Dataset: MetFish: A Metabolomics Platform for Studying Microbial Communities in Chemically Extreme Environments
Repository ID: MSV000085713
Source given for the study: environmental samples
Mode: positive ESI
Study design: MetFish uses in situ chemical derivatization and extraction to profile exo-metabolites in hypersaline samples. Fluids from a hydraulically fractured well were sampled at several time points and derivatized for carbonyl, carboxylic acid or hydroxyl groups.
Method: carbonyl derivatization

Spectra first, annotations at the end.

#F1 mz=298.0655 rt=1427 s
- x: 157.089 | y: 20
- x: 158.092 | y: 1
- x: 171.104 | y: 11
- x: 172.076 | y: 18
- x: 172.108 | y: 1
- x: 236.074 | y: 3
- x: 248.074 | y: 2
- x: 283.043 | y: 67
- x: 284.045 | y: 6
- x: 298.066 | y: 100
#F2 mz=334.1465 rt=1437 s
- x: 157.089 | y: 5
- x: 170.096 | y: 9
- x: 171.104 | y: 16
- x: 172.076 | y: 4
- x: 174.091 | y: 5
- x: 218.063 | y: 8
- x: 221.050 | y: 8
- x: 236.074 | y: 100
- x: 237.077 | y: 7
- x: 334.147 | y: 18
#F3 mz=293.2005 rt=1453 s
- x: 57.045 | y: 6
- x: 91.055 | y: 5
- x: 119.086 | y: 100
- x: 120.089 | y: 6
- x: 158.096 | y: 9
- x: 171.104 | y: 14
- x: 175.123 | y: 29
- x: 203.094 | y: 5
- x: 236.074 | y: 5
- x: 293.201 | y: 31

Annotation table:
F1 (298.0655): Ion C14H17ClNO2S+, likely [M+H]+ of C14H16ClNO2S; structure open. Class: Naphthalenes. (p = 0.99).
Possible structures for C14H16ClNO2S [M+H]+ (probability): CN(C)c1cccc2c(S(=O)(=O)CCCl)cccc12 (in silico): 18%; not listed: 82%
Peak assignments: 172.076 C11H10NO+; 298.066 C14H17ClNO2S+ (precursor)
F2 (334.1465): Ion C18H24NO3S+, likely [M+H]+ of C18H23NO3S; structure open.
Peak assignments: 172.076 C11H10NO+; 218.063 C12H12NOS+; 334.147 C18H24NO3S+ (precursor)
F3 (293.2005): Ion C20H25N2+, likely [M+H]+ of C20H24N2; structure open.
Possible structures for C20H24N2 [M+H]+ (probability): CC(C)(N=CC=NC(C)(C)c1ccccc1)c1ccccc1 (in silico): 16%; not listed: 84%
Peak assignments: 57.045 C2H5N2+; 91.055 C7H7+; 119.086 C9H11+; 158.096 C11H12N+; 175.123 C11H15N2+; 293.201 C20H25N2+ (precursor)
